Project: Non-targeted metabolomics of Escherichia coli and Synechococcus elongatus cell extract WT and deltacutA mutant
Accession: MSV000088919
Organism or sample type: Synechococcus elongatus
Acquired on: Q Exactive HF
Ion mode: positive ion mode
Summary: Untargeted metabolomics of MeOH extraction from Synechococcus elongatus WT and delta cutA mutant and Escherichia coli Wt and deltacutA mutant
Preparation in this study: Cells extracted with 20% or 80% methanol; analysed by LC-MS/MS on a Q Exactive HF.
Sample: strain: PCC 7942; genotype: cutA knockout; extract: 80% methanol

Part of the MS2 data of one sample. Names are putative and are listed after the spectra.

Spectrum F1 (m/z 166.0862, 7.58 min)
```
166.086 <100> = C9H12NO2+ (precursor)
82.066 <50> = C5H8N+ (loss of C4H4O2)
110.097 <23> = C7H12N+ (loss of C2O2)
118.086 <9>
81.058 <4>
120.081 <3> = C8H10N+ (loss of CH2O2)
138.091 <3> = C8H12NO+ (loss of CO)
156.958 <2>
93.070 <2> = C7H9+ (loss of C2H3NO2)
142.967 <2>
139.983 <2>
148.076 <2> = C9H10NO+ (loss of H2O)
116.966 <2>
56.050 <2>
60.986 <2>
```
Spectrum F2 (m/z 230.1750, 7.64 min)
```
212.165 <100> = C12H22NO2+ (loss of H2O)
149.132 <35> = C11H17+ (loss of CH7NO3)
166.159 <34> = C11H20N+ (loss of CH2O2 + H2O)
83.086 <23> = C6H11+
69.070 <19> = C5H9+
81.070 <15> = C6H9+
167.143 <11> = C11H19O+ (loss of CH5NO2)
184.169 <11> = C11H22NO+ (loss of CH2O2)
93.070 <9> = C7H9+
95.085 <9> = C7H11+
200.010 <9>
111.080 <9> = C7H11O+
67.055 <7> = C5H7+
135.117 <7> = C10H15+ (loss of C2H9NO3)
107.085 <7> = C8H11+
155.982 <7>
121.101 <7> = C9H13+
55.055 <6> = C4H7+
213.148 <6> = C12H21O3+ (loss of NH3)
97.065 <5> = C6H9O+
71.050 <5> = C4H7O+
57.043 <4>
```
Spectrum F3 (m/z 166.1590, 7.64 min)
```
166.159 <100> = C11H20N+ (precursor)
82.066 <37> = C5H8N+ (loss of C6H12)
110.096 <23> = C7H12N+ (loss of C4H8)
118.086 <19>
81.070 <14> = C6H9+ (loss of C5H11N)
149.012 <13>
84.081 <10> = C5H10N+ (loss of C6H10)
96.081 <9> = C6H10N+ (loss of C5H10)
93.070 <8> = C7H9+ (loss of C4H11N)
107.086 <7> = C8H11+ (loss of C3H9N)
55.055 <7> = C4H7+
149.133 <6> = C11H17+ (loss of NH3)
138.091 <5>
69.021 <5>
79.055 <5> = C6H7+ (loss of C5H13N)
120.081 <5>
69.071 <4> = C5H9+ (loss of C6H11N)
124.112 <4> = C8H14N+ (loss of C3H6)
58.066 <4> = C3H8N+
```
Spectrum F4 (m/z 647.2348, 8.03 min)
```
556.195 <100>
497.181 <46> = C27H29O9+
569.202 <13>
629.221 <8>
556.293 <6>
224.274 <5>
192.114 <4>
166.063 <4>
89.024 <4>
192.195 <4>
291.172 <4>
83.971 <4>
105.102 <3>
```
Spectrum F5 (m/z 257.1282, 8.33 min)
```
229.133 <100> = C14H17N2O+ (loss of CO)
257.128 <87> = C15H17N2O2+ (precursor)
242.105 <77> = C14H14N2O2+•
228.088 <49>
229.097 <47> = C13H13N2O2+ (loss of C2H4)
212.107 <26> = C14H14NO+ (loss of CH3NO)
200.094 <22>
241.096 <18>
201.139 <17> = C13H17N2+ (loss of C2O2)
214.107 <16>
213.065 <12>
197.084 <12> = C13H11NO+•
184.112 <12> = C13H14N+ (loss of C2H3NO2)
227.081 <10>
239.118 <8> = C15H15N2O+ (loss of H2O)
213.102 <7>
240.102 <6> = C15H14NO2+ (loss of NH3)
92.050 <6> = C6H6N+
122.060 <6> = C7H8NO+
201.102 <6> = C12H13N2O+ (loss of C3H4O)
187.087 <6> = C11H11N2O+ (loss of C4H6O)
211.085 <6>
184.076 <5> = C12H10NO+ (loss of C3H7NO)
186.115 <4>
221.812 <4>
169.088 <4>
160.076 <4>
224.092 <4>
214.073 <3>
136.076 <3>
80.948 <3>
```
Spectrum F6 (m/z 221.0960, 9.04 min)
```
221.096 <100> = C16H13O+ (precursor)
203.085 <52> = C16H11+ (loss of H2O)
91.058 <49>
73.047 <46>
143.049 <31> = C10H7O+ (loss of C6H6)
115.054 <19> = C9H7+
193.102 <13> = C15H13+ (loss of CO)
105.034 <8> = C7H5O+
202.078 <5> = C16H10+•
178.078 <5>
203.064 <4>
203.056 <3>
121.066 <3> = C8H9O+
```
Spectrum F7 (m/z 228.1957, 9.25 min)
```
95.086 <100> = C7H11+
109.101 <52> = C8H13+
83.086 <45> = C6H11+
67.055 <38> = C5H7+
81.070 <35> = C6H9+
175.148 <24> = C13H19+ (loss of 2 H2O + NH3)
97.101 <23> = C7H13+
55.055 <21> = C4H7+
69.070 <19> = C5H9+
93.070 <13> = C7H9+
154.982 <12>
193.159 <11> = C13H21O+ (loss of H2O + NH3)
133.101 <11> = C10H13+ (loss of C3H13NO2)
72.045 <9> = C3H6NO+
78.960 <7>
85.065 <7> = C5H9O+
97.065 <7> = C6H9O+
210.186 <7> = C13H24NO+ (loss of H2O)
137.096 <6>
151.147 <6>
116.108 <6> = C6H14NO+
57.071 <6> = C4H9+
156.903 <5>
153.986 <5>
```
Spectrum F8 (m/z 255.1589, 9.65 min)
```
195.138 <100> = C12H19O2+ (loss of C2H4O2)
109.101 <31> = C8H13+
151.148 <23> = C11H19+
139.076 <22> = C8H11O2+
57.071 <21> = C4H9+
149.132 <18> = C11H17+
167.143 <14> = C11H19O+ (loss of C3H4O3)
137.096 <12> = C9H13O+
95.086 <10> = C7H11+
125.096 <10> = C8H13O+
111.081 <9> = C7H11O+
221.061 <7>
107.086 <6> = C8H11+
135.080 <6> = C9H11O+
153.092 <6> = C9H13O2+
83.086 <5> = C6H11+
193.157 <5>
255.158 <5> = C14H23O4+ (precursor)
135.116 <5>
191.144 <4> = C13H19O+ (loss of CH2O2 + H2O)
69.070 <4>
50.994 <3>
117.923 <3>
```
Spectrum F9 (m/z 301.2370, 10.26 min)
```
117.055 <100> = C5H9O3+
57.034 <99> = C3H5O+
61.029 <24> = C2H5O2+
83.086 <6> = C6H11+
69.070 <5> = C5H9+
224.279 <5>
148.076 <4>
120.057 <3>
63.922 <3>
172.880 <3>
```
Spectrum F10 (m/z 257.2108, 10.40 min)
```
57.071 <100> = C4H9+
71.086 <51> = C5H11+
257.211 <44> = C15H29O3+ (precursor)
95.086 <43> = C7H11+
57.034 <35> = C3H5O+
85.102 <29> = C6H13+
109.101 <28> = C8H13+
81.071 <19> = C6H9+
67.055 <16> = C5H7+
83.086 <15> = C6H11+
201.185 <10> = C12H25O2+ (loss of C3H4O)
103.076 <10> = C5H11O2+
183.174 <10> = C12H23O+ (loss of C3H6O2)
69.070 <9> = C5H9+
89.060 <8>
55.055 <7> = C4H7+
123.117 <7> = C9H15+
80.948 <6>
97.101 <5> = C7H13+
148.956 <4>
```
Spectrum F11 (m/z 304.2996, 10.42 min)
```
91.055 <100> = C7H7+
304.300 <93> = C21H38N+ (precursor)
212.237 <42> = C14H30N+ (loss of C7H8)
58.066 <35> = C3H8N+
```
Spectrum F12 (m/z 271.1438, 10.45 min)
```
271.144 <100> = C16H19N2O2+ (precursor)
256.120 <73> = C15H16N2O2+•
226.122 <72> = C15H16NO+ (loss of CH3NO)
228.125 <55> = C14H16N2O+•
243.149 <42> = C15H19N2O+ (loss of CO)
211.099 <26> = C14H13NO+•
227.118 <18> = C14H15N2O+ (loss of C2H4O)
198.127 <16> = C14H16N+ (loss of C2H3NO2)
213.102 <16> = C13H13N2O+ (loss of C3H6O)
108.081 <15> = C7H10N+
255.113 <14> = C15H15N2O2+ (loss of CH4)
197.084 <14> = C13H11NO+•
253.132 <11>
214.110 <10> = C13H14N2O+•
219.938 <9>
215.155 <9> = C14H19N2+ (loss of C2O2)
199.086 <8> = C12H11N2O+ (loss of C4H8O)
181.101 <7> = C14H13+ (loss of C2H6N2O2)
96.081 <5> = C6H10N+
269.128 <4>
```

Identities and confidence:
F1 (166.0862): Composition C9H12NO2+; not identified further.
F2 (230.1750): Ion C12H24NO3+, likely [M+H]+ of C12H23NO3; structure open. Likely class: Fatty Acyls. Confidence 0.95.
Candidates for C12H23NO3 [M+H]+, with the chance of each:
12-amino-12-oxododecanoic acid, NC(=O)CCCCCCCCCCC(=O)O (in silico), p=0.21
not listed, p=0.79
F3 (166.1590): Composition C11H20N+; not identified further. May be an in-source fragment. Confidence 0.95.
F4 (647.2348): C30H36FN4O11+ fits the precursor and fragments; [M+H]+ of C30H35FN4O11. Structure not assigned.
F5 (257.1282): Composition C15H17N2O2+; not identified further. May be an in-source fragment.
F6 (221.0960): Ion C16H13O+, likely [M+H]+ of C16H12O; structure open.
F7 (228.1957): Composition C13H26NO2+; not identified further.
F8 (255.1589): Ion C14H23O4+, likely [M+H]+ of C14H22O4; structure open.
F9 (301.2370): Ion C17H33O4+, likely [M+H]+ of C17H32O4; structure open. Confidence 0.94.
Candidates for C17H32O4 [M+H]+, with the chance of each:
CCCCCCCCCCCC1OCC2OCC(O)C2O1, p=0.12
CCCCCCCCCCCC1OCC(COC(C)=O)O1 (in silico), p=0.04
not listed, p=0.84
F10 (257.2108): C15H30O4, seen as [M+H-H2O]+: MG 12:0.
F11 (304.2996): [M]+ of C21H38N: Benzododecinium, CCCCCCCCCCCC[N+](C)(C)Cc1ccccc1, or an isomer much like it. Likely class: Benzene and substituted derivatives.
Candidates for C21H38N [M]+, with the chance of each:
Benzododecinium, CCCCCCCCCCCC[N+](C)(C)Cc1ccccc1, p=0.97
not listed, p=0.03
F12 (271.1438): Ion C16H19N2O2+, likely [M+H]+ of C16H18N2O2; structure open.
